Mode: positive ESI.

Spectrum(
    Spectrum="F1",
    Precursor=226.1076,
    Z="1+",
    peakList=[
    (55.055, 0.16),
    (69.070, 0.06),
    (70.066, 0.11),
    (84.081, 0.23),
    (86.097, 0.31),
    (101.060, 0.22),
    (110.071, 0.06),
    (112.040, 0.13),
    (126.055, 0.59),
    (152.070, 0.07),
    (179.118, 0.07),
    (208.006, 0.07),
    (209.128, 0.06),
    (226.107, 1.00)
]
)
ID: C11H16NO4+; most likely C11H15NO4 as [M+H]+. No structure assigned. RT = 2.1 min.
Peak formulas, by exact mass: 226.107 C11H16NO4+ (precursor); 152.070 C8H10NO2+; 126.055 C6H8NO2+; 112.040 C5H6NO2+; 101.060 C5H9O2+; 86.097 C5H12N+; 84.081 C5H10N+; 70.066 C4H8N+; 69.070 C5H9+; 55.055 C4H7+

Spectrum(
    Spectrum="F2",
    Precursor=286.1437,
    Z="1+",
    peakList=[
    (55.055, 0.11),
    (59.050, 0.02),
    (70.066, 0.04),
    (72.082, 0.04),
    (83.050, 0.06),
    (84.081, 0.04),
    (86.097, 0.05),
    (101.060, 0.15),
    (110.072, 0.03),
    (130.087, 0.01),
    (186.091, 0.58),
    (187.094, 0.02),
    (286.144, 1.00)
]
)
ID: The ion is C17H20NO3+. RT = 2.1 min.
Peak formulas, by exact mass: 286.144 C17H20NO3+ (precursor); 186.091 C12H12NO+; 101.060 C5H9O2+; 86.097 C5H12N+; 84.081 C5H10N+; 83.050 C5H7O+; 72.082 C4H10N+; 70.066 C4H8N+; 55.055 C4H7+

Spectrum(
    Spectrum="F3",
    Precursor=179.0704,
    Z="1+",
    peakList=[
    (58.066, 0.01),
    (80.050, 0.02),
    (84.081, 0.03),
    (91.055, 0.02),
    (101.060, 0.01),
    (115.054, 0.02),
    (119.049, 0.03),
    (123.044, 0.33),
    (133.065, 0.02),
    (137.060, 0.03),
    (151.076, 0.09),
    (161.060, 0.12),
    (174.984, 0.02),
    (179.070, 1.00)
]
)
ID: C10H11O3+; most likely C10H10O3 as [M+H]+. No structure assigned. RT = 2.2 min.
Candidates for C10H10O3 [M+H]+, with the chance of each: 5,6-dihydroxy-2-methyl-2,3-dihydroinden-1-one, CC1Cc2cc(O)c(O)cc2C1=O 0.17; 3-(3,4-dihydroxyphenyl)-2-methylprop-2-enal, CC(C=O)=Cc1ccc(O)c(O)c1 0.04; 6,7-dihydroxy-3,4-dihydro-2H-naphthalen-1-one, O=C1CCCc2cc(O)c(O)cc21 0.03; something else 0.76
Peak formulas, by exact mass: 179.070 C10H11O3+ (precursor); 161.060 C10H9O2+; 151.076 C9H11O2+; 137.060 C8H9O2+; 133.065 C9H9O+; 123.044 C7H7O2+; 119.049 C8H7O+; 115.054 C9H7+; 91.055 C7H7+

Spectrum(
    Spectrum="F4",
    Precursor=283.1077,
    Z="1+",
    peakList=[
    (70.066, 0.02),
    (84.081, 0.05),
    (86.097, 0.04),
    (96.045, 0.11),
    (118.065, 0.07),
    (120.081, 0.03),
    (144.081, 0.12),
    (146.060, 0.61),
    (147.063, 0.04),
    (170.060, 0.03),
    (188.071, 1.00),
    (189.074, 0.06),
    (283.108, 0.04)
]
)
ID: The ion is C16H15N2O3+. RT = 2.2 min.
Candidates for C16H15N2O3 [M]+, with the chance of each: O=C(O)C(Cc1c[nH]c2ccccc12)[n+]1cccc(O)c1 (in silico) 0.23; something else 0.77
Peak formulas, by exact mass: 283.108 C16H15N2O3+ (precursor); 188.071 C11H10NO2+; 146.060 C9H8NO+; 144.081 C10H10N+; 118.065 C8H8N+; 96.045 C5H6NO+

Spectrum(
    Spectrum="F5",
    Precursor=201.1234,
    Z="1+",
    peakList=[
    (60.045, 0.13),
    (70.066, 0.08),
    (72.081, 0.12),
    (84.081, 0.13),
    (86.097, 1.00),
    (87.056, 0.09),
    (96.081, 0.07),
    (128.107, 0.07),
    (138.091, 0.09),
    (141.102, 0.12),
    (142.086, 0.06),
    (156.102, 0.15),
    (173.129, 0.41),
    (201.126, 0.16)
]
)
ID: The ion is C9H17N2O3+. RT = 2.2 min.
Peak formulas, by exact mass: 201.126 C9H17N2O3+ (precursor); 173.129 C8H17N2O2+; 156.102 C8H14NO2+; 142.086 C7H12NO2+; 141.102 C7H13N2O+; 138.091 C8H12NO+; 128.107 C7H14NO+; 96.081 C6H10N+; 87.056 C3H7N2O+; 86.097 C5H12N+; 84.081 C5H10N+; 72.081 C4H10N+; 70.066 C4H8N+; 60.045 C2H6NO+

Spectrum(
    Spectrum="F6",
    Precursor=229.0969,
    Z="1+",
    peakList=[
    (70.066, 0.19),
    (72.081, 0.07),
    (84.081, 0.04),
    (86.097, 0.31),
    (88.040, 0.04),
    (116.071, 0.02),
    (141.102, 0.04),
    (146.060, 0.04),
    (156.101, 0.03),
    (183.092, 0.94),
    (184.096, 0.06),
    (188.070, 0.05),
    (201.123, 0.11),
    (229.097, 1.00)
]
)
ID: Tentative composition C13H13N2O2+. RT = 2.2 min.
Candidates for C13H12N2O2 [M+H]+, with the chance of each: CC1=NC(C(=O)O)Cc2c1[nH]c1ccccc21 0.32; something else 0.68
Peak formulas, by exact mass: 229.097 C13H13N2O2+ (precursor); 188.070 C11H10NO2+; 183.092 C12H11N2+; 70.066 C4H8N+

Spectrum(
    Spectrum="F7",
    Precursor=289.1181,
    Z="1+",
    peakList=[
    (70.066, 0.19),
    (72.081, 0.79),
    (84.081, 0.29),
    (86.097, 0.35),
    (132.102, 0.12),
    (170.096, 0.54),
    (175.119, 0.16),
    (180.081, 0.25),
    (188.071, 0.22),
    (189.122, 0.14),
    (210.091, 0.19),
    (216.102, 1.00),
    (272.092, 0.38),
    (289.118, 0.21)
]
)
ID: C15H17N2O4+; most likely C15H16N2O4 as [M+H]+. No structure assigned. RT = 2.2 min.
Candidates for C15H16N2O4 [M+H]+, with the chance of each: O=C(O)CCC1NC(C(=O)O)Cc2c1[nH]c1ccccc21 0.27; something else 0.73
Peak formulas, by exact mass: 289.118 C15H17N2O4+ (precursor); 272.092 C15H14NO4+; 216.102 C13H14NO2+; 210.091 C14H12NO+; 188.071 C11H10NO2+; 180.081 C13H10N+; 170.096 C12H12N+; 86.097 C5H12N+; 84.081 C5H10N+; 72.081 C4H10N+; 70.066 C4H8N+

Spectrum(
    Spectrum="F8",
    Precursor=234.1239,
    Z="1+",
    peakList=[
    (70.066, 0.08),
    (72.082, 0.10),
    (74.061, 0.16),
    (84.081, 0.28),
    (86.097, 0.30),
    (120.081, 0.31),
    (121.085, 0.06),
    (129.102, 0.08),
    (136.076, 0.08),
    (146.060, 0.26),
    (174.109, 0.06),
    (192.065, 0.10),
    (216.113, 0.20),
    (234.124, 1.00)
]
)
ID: Tentative composition C12H16N3O2+. RT = 2.3 min.
Peak formulas, by exact mass: 234.124 C12H16N3O2+ (precursor); 216.113 C12H14N3O+; 146.060 C9H8NO+; 136.076 C8H10NO+; 129.102 C6H13N2O+; 120.081 C8H10N+; 86.097 C5H12N+; 84.081 C5H10N+; 74.061 C3H8NO+; 72.082 C4H10N+; 70.066 C4H8N+

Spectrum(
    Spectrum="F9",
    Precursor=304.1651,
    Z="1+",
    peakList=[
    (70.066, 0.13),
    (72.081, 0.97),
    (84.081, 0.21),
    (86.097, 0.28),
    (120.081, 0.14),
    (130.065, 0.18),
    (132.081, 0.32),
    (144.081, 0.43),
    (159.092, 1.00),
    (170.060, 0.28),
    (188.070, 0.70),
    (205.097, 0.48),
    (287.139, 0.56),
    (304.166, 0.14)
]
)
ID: Level 3: C16H21N3O3 | [M+H]+ | Val-trp or isomer | CC(C)C(N)C(=O)NC(Cc1c[nH]c2ccccc12)C(=O)O. RT = 2.3 min.
Peak formulas, by exact mass: 304.166 C16H22N3O3+ (precursor); 287.139 C16H19N2O3+; 205.097 C11H13N2O2+; 188.070 C11H10NO2+; 170.060 C11H8NO+; 159.092 C10H11N2+; 144.081 C10H10N+; 132.081 C9H10N+; 130.065 C9H8N+; 120.081 C8H10N+; 86.097 C5H12N+; 84.081 C5H10N+; 72.081 C4H10N+; 70.066 C4H8N+

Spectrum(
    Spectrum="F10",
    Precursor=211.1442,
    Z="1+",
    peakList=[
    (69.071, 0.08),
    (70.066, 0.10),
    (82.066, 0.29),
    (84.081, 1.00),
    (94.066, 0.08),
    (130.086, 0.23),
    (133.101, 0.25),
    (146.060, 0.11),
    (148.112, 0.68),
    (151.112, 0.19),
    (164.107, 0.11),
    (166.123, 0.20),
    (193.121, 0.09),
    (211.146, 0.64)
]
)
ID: The ion is C11H19N2O2+. RT = 2.3 min.
Candidates for C11H18N2O2 [M+H]+, with the chance of each: NC(CCCCNC1=CC=CC1)C(=O)O (in silico) 0.11; NC(CCCCN1C=CC=CC1)C(=O)O (in silico) 0.06; something else 0.83
Peak formulas, by exact mass: 211.146 C11H19N2O2+ (precursor); 166.123 C10H16NO+; 164.107 C10H14NO+; 151.112 C10H15O+; 148.112 C10H14N+; 133.101 C10H13+; 130.086 C6H12NO2+; 94.066 C6H8N+; 84.081 C5H10N+; 82.066 C5H8N+; 70.066 C4H8N+; 69.071 C5H9+

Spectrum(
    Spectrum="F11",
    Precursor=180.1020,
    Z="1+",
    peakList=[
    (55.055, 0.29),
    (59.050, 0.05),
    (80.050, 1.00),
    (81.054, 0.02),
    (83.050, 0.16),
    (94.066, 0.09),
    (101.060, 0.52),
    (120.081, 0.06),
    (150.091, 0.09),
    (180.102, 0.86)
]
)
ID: The ion is C10H14NO2+. RT = 2.3 min.
Peak formulas, by exact mass: 180.102 C10H14NO2+ (precursor); 150.091 C9H12NO+; 120.081 C8H10N+; 101.060 C5H9O2+; 94.066 C6H8N+; 83.050 C5H7O+; 80.050 C5H6N+; 59.050 C3H7O+; 55.055 C4H7+

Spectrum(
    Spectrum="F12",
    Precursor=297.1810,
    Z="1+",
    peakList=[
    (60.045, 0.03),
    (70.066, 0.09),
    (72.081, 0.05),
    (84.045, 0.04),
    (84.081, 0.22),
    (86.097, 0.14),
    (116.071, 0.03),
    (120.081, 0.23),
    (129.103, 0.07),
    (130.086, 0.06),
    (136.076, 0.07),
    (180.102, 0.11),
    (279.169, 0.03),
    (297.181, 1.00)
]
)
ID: Tentative composition C15H25N2O4+. RT = 2.3 min.
Peak formulas, by exact mass: 297.181 C15H25N2O4+ (precursor); 180.102 C10H14NO2+; 136.076 C8H10NO+; 130.086 C6H12NO2+; 129.103 C6H13N2O+; 120.081 C8H10N+; 116.071 C5H10NO2+; 86.097 C5H12N+; 84.081 C5H10N+; 84.045 C4H6NO+; 72.081 C4H10N+; 70.066 C4H8N+; 60.045 C2H6NO+

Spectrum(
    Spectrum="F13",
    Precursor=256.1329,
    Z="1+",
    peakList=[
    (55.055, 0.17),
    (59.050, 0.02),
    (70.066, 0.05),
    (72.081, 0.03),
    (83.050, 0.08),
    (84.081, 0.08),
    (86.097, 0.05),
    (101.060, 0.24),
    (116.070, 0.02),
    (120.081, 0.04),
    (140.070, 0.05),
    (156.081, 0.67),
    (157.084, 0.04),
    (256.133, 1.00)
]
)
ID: C16H18NO2+; most likely C16H18NO2 as [M]+. No structure assigned. Class: Pyridines and derivatives. RT = 2.4 min.
Candidates for C16H18NO2 [M]+, with the chance of each: O=C(O)CCCC[n+]1ccc(-c2ccccc2)cc1 (in silico) 0.18; O=C(O)CCCC[n+]1cccc(-c2ccccc2)c1 (in silico) 0.03; something else 0.79
Peak formulas, by exact mass: 256.133 C16H18NO2+ (precursor); 156.081 C11H10N+; 140.070 C7H10NO2+; 120.081 C8H10N+; 101.060 C5H9O2+; 86.097 C5H12N+; 84.081 C5H10N+; 83.050 C5H7O+; 72.081 C4H10N+; 70.066 C4H8N+; 55.055 C4H7+

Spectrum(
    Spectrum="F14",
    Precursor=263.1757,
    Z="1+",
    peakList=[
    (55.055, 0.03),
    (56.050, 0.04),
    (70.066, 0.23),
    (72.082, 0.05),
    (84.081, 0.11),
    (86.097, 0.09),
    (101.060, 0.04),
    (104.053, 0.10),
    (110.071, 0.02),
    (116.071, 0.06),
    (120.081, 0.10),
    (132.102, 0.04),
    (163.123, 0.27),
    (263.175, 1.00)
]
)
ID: The ion is C15H23N2O2+. RT = 2.4 min.
Candidates, with the chance of each: CN1CCCC1c1ccc[n+](CCCCC(=O)O)c1 as [M]+ (in silico) 0.10; 5-hydroxy-1-(4-phenylpiperazin-1-yl)pentan-1-one, O=C(CCCCO)N1CCN(c2ccccc2)CC1 as [M+H]+ 0.05; O=C(CCCCO)N1CCCCC1c1cccnc1 as [M+H]+ (in silico) 0.03; something else 0.82
Peak formulas, by exact mass: 263.175 C15H23N2O2+ (precursor); 163.123 C10H15N2+; 132.102 C6H14NO2+; 120.081 C8H10N+; 116.071 C5H10NO2+; 101.060 C5H9O2+; 86.097 C5H12N+; 84.081 C5H10N+; 72.082 C4H10N+; 70.066 C4H8N+; 56.050 C3H6N+; 55.055 C4H7+

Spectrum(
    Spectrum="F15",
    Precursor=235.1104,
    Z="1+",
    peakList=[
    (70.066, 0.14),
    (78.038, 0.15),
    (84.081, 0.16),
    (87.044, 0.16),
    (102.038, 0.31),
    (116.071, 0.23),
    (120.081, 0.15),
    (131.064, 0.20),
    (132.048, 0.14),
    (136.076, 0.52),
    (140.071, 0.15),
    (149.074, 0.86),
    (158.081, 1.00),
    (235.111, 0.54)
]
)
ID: C9H19N2O3S+; most likely C9H18N2O3S as [M+H]+. No structure assigned. RT = 2.4 min.
Peak formulas, by exact mass: 235.111 C9H19N2O3S+ (precursor); 158.081 C7H12NO3+; 149.074 C5H13N2OS+; 140.071 C7H10NO2+; 136.076 C8H10NO+; 132.048 C5H10NOS+; 131.064 C5H11N2S+; 120.081 C8H10N+; 116.071 C5H10NO2+; 102.038 C4H8NS+; 87.044 C4H7O2+; 84.081 C5H10N+; 78.038 C2H8NS+; 70.066 C4H8N+

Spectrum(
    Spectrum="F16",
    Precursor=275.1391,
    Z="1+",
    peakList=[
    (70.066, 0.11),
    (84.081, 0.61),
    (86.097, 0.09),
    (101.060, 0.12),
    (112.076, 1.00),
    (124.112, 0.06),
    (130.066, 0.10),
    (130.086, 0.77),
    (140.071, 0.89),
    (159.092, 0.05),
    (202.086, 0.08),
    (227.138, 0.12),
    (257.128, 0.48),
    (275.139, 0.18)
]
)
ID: C15H19N2O3+; most likely C15H18N2O3 as [M+H]+. No structure assigned. RT = 2.4 min.
Candidates for C15H18N2O3 [M+H]+, with the chance of each: O=C(O)CCCCNCC(=O)c1c[nH]c2ccccc12 (in silico) 0.10; something else 0.90
Peak formulas, by exact mass: 275.139 C15H19N2O3+ (precursor); 257.128 C15H17N2O2+; 202.086 C12H12NO2+; 159.092 C10H11N2+; 140.071 C7H10NO2+; 130.086 C6H12NO2+; 130.066 C9H8N+; 124.112 C8H14N+; 112.076 C6H10NO+; 101.060 C5H9O2+; 86.097 C5H12N+; 84.081 C5H10N+; 70.066 C4H8N+

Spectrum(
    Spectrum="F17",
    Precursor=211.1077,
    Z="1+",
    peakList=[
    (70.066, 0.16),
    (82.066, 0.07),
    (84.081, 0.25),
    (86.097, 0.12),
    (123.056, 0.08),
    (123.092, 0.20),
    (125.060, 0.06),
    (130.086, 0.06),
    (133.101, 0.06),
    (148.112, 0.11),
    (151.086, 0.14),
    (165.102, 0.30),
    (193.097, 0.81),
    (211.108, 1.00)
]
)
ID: C10H15N2O3+; most likely C10H14N2O3 as [M+H]+. No structure assigned. RT = 2.4 min.
Candidates for C10H14N2O3 [M+H]+, with the chance of each: Pelopurin A, O=C1C2CCCN2C(=O)C2(O)CCCN12 0.25; something else 0.75
Peak formulas, by exact mass: 211.108 C10H15N2O3+ (precursor); 193.097 C10H13N2O2+; 165.102 C9H13N2O+; 151.086 C8H11N2O+; 130.086 C6H12NO2+; 125.060 C7H9O2+; 123.092 C7H11N2+; 123.056 C6H7N2O+; 86.097 C5H12N+; 84.081 C5H10N+; 82.066 C5H8N+; 70.066 C4H8N+

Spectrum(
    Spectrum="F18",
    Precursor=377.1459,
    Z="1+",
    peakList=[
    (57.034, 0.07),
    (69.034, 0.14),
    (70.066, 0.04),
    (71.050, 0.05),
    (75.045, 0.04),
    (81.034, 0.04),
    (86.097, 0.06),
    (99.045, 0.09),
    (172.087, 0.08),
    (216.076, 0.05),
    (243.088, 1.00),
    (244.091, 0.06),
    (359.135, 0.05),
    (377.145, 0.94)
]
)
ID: Level 2: Riboflavin | C17H20N4O6 | [M+H]+ | Cc1cc2nc3c(O)nc(=O)nc-3n(CC(O)C(O)C(O)CO)c2cc1C. RT = 2.5 min.
Peak formulas, by exact mass: 377.145 C17H21N4O6+ (precursor); 359.135 C17H19N4O5+; 216.076 C11H10N3O2+; 172.087 C10H10N3+; 99.045 C5H7O2+; 81.034 C5H5O+; 75.045 C3H7O2+; 71.050 C4H7O+; 69.034 C4H5O+; 57.034 C3H5O+

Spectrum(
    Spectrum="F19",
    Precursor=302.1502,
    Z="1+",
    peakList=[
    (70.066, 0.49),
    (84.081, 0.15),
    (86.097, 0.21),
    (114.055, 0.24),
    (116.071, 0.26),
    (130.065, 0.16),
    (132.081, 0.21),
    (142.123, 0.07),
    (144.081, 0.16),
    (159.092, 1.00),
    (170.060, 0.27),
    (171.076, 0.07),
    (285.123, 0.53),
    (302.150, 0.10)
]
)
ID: trp-pro, NC(Cc1c[nH]c2ccccc12)C(=O)N1CCCC1C(=O)O or a close isomer (C16H19N3O3, [M+H]+). Class: Carboxylic acids and derivatives. RT = 2.5 min.
Candidates for C16H19N3O3 [M+H]+, with the chance of each: trp-pro, NC(Cc1c[nH]c2ccccc12)C(=O)N1CCCC1C(=O)O 0.91; something else 0.09
Peak formulas, by exact mass: 302.150 C16H20N3O3+ (precursor); 285.123 C16H17N2O3+; 171.076 C7H11N2O3+; 170.060 C11H8NO+; 159.092 C10H11N2+; 144.081 C10H10N+; 142.123 C8H16NO+; 132.081 C9H10N+; 130.065 C9H8N+; 116.071 C5H10NO2+; 114.055 C5H8NO2+; 86.097 C5H12N+; 84.081 C5H10N+; 70.066 C4H8N+

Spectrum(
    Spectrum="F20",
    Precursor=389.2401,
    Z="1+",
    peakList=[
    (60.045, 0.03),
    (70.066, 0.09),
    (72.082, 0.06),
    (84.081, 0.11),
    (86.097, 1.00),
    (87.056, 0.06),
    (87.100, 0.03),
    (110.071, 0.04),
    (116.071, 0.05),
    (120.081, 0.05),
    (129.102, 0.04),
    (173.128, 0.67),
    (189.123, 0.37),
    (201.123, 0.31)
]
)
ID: C17H33N4O6+; most likely C17H32N4O6 as [M+H]+. No structure assigned. RT = 2.5 min.
Candidates for C17H32N4O6 [M+H]+, with the chance of each: CC(C)CC(NC(=O)C(N)CO)C(=O)NC(CC(C)C)C(=O)NCC(=O)O (in silico) 0.12; CCC(C)C(NC(=O)C(N)CO)C(=O)NC(CC(C)C)C(=O)NCC(=O)O (in silico) 0.03; something else 0.85
Peak formulas, by exact mass: 201.123 C9H17N2O3+; 189.123 C8H17N2O3+; 173.128 C8H17N2O2+; 129.102 C6H13N2O+; 120.081 C8H10N+; 116.071 C5H10NO2+; 87.056 C3H7N2O+; 86.097 C5H12N+; 84.081 C5H10N+; 72.082 C4H10N+; 70.066 C4H8N+

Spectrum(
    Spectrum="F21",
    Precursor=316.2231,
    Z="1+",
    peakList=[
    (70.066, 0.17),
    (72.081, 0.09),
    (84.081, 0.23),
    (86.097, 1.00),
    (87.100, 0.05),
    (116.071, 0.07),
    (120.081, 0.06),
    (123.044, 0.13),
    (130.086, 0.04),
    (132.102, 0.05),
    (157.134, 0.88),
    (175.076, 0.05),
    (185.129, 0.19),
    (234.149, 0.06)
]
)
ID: C15H30N3O4+; most likely C15H29N3O4 as [M+H]+. No structure assigned. RT = 2.6 min.
Candidates for C15H29N3O4 [M+H]+, with the chance of each: Ala-Ile-Ile, CCC(C)C(NC(=O)C(NC(=O)C(C)N)C(C)CC)C(=O)O 0.08; Ala-Ile-Leu, CCC(C)C(NC(=O)C(C)N)C(=O)NC(CC(C)C)C(=O)O 0.06; Ala-Leu-Ile, CCC(C)C(NC(=O)C(CC(C)C)NC(=O)C(C)N)C(=O)O 0.05; Ala-Leu-Leu, CC(C)CC(NC(=O)C(CC(C)C)NC(=O)C(C)N)C(=O)O 0.03; something else 0.78
Peak formulas, by exact mass: 234.149 C14H20NO2+; 185.129 C9H17N2O2+; 157.134 C8H17N2O+; 132.102 C6H14NO2+; 130.086 C6H12NO2+; 123.044 C7H7O2+; 120.081 C8H10N+; 116.071 C5H10NO2+; 86.097 C5H12N+; 84.081 C5H10N+; 72.081 C4H10N+; 70.066 C4H8N+

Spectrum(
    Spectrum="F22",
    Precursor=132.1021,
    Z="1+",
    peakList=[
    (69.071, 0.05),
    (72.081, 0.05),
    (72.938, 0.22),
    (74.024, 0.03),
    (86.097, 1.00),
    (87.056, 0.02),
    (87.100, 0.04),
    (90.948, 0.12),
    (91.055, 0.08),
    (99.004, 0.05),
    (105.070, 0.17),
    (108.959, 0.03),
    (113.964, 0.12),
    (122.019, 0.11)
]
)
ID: C6H14NO2+; most likely C6H13NO2 as [M+H]+. No structure assigned. Class: Carboxylic acids and derivatives. RT = 2.6 min.
Candidates for C6H13NO2 [M+H]+, with the chance of each: Leucine, CC(C)CC(N)C(=O)O 0.28; Isoleucine, CCC(C)C(N)C(=O)O 0.12; Norleucine, CCCCC(N)C(=O)O 0.05; something else 0.55
Peak formulas, by exact mass: 86.097 C5H12N+; 72.081 C4H10N+; 69.071 C5H9+

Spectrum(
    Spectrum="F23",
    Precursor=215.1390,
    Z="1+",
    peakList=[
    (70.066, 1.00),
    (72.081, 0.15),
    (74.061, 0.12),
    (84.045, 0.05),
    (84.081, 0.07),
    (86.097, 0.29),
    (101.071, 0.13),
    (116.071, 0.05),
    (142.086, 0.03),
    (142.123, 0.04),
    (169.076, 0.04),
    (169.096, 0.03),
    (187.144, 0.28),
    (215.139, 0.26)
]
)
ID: The ion is C10H19N2O3+. RT = 2.6 min.
Peak formulas, by exact mass: 215.139 C10H19N2O3+ (precursor); 187.144 C9H19N2O2+; 116.071 C5H10NO2+; 101.071 C4H9N2O+; 86.097 C5H12N+; 84.081 C5H10N+; 84.045 C4H6NO+; 74.061 C3H8NO+; 72.081 C4H10N+; 70.066 C4H8N+

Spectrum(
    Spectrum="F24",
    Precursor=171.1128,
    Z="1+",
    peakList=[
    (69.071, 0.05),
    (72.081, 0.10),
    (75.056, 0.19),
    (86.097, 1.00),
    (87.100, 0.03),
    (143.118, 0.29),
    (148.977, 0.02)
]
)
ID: The ion is C8H15N2O2+. RT = 2.6 min.
Candidates, with the chance of each: Gly-Ile, CCC(C)C(NC(=O)CN)C(=O)O as [M+H-H2O]+ 0.30; CCC(C)C1NC(=O)CNC1=O as [M+H]+ 0.07; Gly-Leu, CC(C)CC(NC(=O)CN)C(=O)O as [M+H-H2O]+ 0.03; something else 0.60
Peak formulas, by exact mass: 143.118 C7H15N2O+; 86.097 C5H12N+; 75.056 C2H7N2O+; 72.081 C4H10N+; 69.071 C5H9+

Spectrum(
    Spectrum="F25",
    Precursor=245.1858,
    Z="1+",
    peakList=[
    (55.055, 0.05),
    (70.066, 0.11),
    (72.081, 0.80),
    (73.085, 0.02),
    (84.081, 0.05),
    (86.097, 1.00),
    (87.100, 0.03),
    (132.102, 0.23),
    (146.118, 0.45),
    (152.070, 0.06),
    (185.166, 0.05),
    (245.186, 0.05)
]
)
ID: C12H25N2O3+; most likely C12H24N2O3 as [M+H]+. No structure assigned. RT = 2.6 min.
Peak formulas, by exact mass: 245.186 C12H25N2O3+ (precursor); 185.166 C10H21N2O+; 146.118 C7H16NO2+; 132.102 C6H14NO2+; 86.097 C5H12N+; 84.081 C5H10N+; 72.081 C4H10N+; 70.066 C4H8N+; 55.055 C4H7+

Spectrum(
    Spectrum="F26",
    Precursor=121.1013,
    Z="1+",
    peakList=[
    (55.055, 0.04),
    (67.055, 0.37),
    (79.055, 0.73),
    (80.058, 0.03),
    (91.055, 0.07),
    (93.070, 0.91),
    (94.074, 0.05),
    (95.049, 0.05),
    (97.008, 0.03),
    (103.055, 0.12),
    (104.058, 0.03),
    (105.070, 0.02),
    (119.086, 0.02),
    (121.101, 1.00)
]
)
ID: The ion is C9H13+. RT = 2.7 min.
Peak formulas, by exact mass: 121.101 C9H13+ (precursor); 93.070 C7H9+; 91.055 C7H7+; 79.055 C6H7+; 67.055 C5H7+; 55.055 C4H7+

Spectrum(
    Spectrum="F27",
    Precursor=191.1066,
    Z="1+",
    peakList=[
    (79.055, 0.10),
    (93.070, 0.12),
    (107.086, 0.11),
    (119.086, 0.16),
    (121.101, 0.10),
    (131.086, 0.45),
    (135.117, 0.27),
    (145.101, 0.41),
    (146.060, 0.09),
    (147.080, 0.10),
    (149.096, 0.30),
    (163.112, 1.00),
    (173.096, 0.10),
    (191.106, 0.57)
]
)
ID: The ion is C12H15O2+. May be an in-source fragment. RT = 2.7 min.
Peak formulas, by exact mass: 191.106 C12H15O2+ (precursor); 173.096 C12H13O+; 163.112 C11H15O+; 149.096 C10H13O+; 147.080 C10H11O+; 145.101 C11H13+; 135.117 C10H15+; 131.086 C10H11+; 121.101 C9H13+; 119.086 C9H11+; 107.086 C8H11+; 93.070 C7H9+; 79.055 C6H7+

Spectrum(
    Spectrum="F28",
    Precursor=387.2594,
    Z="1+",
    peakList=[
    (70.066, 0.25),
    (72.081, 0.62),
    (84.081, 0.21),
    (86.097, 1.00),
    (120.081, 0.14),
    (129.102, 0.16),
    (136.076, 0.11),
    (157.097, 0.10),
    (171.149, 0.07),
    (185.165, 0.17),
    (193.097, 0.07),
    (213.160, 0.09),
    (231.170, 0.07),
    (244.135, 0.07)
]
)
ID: C18H35N4O5+; most likely C18H34N4O5 as [M+H]+. No structure assigned. RT = 2.7 min.
Candidates for C18H34N4O5 [M+H]+, with the chance of each: CCC(C)C(NC(=O)C(NC(=O)C(NC(=O)CN)C(C)C)C(C)C)C(=O)O (in silico) 0.08; CC(C)CC(NC(=O)C(NC(=O)C(NC(=O)CN)C(C)C)C(C)C)C(=O)O (in silico) 0.03; something else 0.89
Peak formulas, by exact mass: 244.135 C15H18NO2+; 231.170 C11H23N2O3+; 213.160 C11H21N2O2+; 193.097 C10H13N2O2+; 185.165 C10H21N2O+; 171.149 C9H19N2O+; 157.097 C7H13N2O2+; 136.076 C8H10NO+; 129.102 C6H13N2O+; 120.081 C8H10N+; 86.097 C5H12N+; 84.081 C5H10N+; 72.081 C4H10N+; 70.066 C4H8N+

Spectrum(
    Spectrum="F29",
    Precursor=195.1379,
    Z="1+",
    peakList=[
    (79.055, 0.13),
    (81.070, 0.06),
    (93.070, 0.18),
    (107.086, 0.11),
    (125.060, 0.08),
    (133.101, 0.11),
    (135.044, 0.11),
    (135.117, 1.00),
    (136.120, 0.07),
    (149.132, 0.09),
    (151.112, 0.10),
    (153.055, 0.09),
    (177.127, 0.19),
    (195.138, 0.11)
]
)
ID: The ion is C12H19O2+. RT = 2.7 min.
Peak formulas, by exact mass: 195.138 C12H19O2+ (precursor); 177.127 C12H17O+; 151.112 C10H15O+; 149.132 C11H17+; 135.117 C10H15+; 133.101 C10H13+; 125.060 C7H9O2+; 107.086 C8H11+; 93.070 C7H9+; 81.070 C6H9+; 79.055 C6H7+

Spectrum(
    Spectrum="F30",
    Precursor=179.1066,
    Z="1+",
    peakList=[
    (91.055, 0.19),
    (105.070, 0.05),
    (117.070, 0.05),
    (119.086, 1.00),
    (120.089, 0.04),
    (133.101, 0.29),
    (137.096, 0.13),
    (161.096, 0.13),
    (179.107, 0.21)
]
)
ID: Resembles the [M+H-H2O]+ spectrum of 3-hydroxy-4,6-nonadienoic acid (CCC=CC=CC(O)CC(=O)O, m/z 153.0910); the precursor differs by +C2H2. 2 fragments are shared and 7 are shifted. Ion formula C11H15O2+. Probably C2H2 more (two carbons and a double bond); the site is not known. Treat the relationship as a lead only. RT = 2.7 min.
Peak formulas, by exact mass: 179.107 C11H15O2+ (precursor); 161.096 C11H13O+; 137.096 C9H13O+; 133.101 C10H13+; 119.086 C9H11+; 117.070 C9H9+; 105.070 C8H9+; 91.055 C7H7+

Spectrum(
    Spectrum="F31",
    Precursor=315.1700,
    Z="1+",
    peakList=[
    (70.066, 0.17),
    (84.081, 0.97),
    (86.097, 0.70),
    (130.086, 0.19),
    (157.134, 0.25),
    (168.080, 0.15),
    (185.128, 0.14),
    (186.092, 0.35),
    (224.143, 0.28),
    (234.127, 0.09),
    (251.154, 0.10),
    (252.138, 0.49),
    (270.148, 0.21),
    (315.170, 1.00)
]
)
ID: The ion is C18H23N2O3+. RT = 2.7 min.
Peak formulas, by exact mass: 315.170 C18H23N2O3+ (precursor); 252.138 C17H18NO+; 251.154 C17H19N2+; 234.127 C17H16N+; 224.143 C16H18N+; 186.092 C12H12NO+; 185.128 C9H17N2O2+; 168.080 C12H10N+; 157.134 C8H17N2O+; 130.086 C6H12NO2+; 86.097 C5H12N+; 84.081 C5H10N+; 70.066 C4H8N+

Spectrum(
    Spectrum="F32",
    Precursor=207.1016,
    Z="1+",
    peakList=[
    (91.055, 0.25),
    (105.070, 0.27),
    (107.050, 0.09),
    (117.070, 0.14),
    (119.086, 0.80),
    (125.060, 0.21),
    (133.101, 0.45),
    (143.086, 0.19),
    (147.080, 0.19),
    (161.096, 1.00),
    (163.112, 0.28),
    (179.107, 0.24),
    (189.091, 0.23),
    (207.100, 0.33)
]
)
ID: The ion is C12H15O3+. RT = 2.7 min.
Peak formulas, by exact mass: 207.100 C12H15O3+ (precursor); 189.091 C12H13O2+; 179.107 C11H15O2+; 163.112 C11H15O+; 161.096 C11H13O+; 147.080 C10H11O+; 143.086 C11H11+; 133.101 C10H13+; 125.060 C7H9O2+; 119.086 C9H11+; 117.070 C9H9+; 107.050 C7H7O+; 105.070 C8H9+; 91.055 C7H7+

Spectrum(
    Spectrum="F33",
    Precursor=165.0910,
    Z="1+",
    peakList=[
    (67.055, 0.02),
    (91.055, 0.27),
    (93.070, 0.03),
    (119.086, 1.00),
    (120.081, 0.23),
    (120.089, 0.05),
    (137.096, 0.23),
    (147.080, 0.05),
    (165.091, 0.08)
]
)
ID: Formula only (level 4): ion C10H13O2+; adduct uncertain. RT = 2.7 min.
Peak formulas, by exact mass: 165.091 C10H13O2+ (precursor); 147.080 C10H11O+; 137.096 C9H13O+; 119.086 C9H11+; 91.055 C7H7+

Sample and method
Organism: Rattus norvegicus
MS platform: Q Exactive
Preparation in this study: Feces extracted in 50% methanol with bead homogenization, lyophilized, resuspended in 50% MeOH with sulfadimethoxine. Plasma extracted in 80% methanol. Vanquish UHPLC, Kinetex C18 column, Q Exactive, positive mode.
Treatment: prebiotic diet (GOS and polydextrose)
Extract: methanol-water methanol-water (1:1)
Material: feces
Strain: Sprague Dawley
Latitude and longitude as deposited: 42.06 N, 87.67 W
Method: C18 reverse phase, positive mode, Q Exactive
Time: time point 1
Data set: ONR Primary - Stool and Plasma
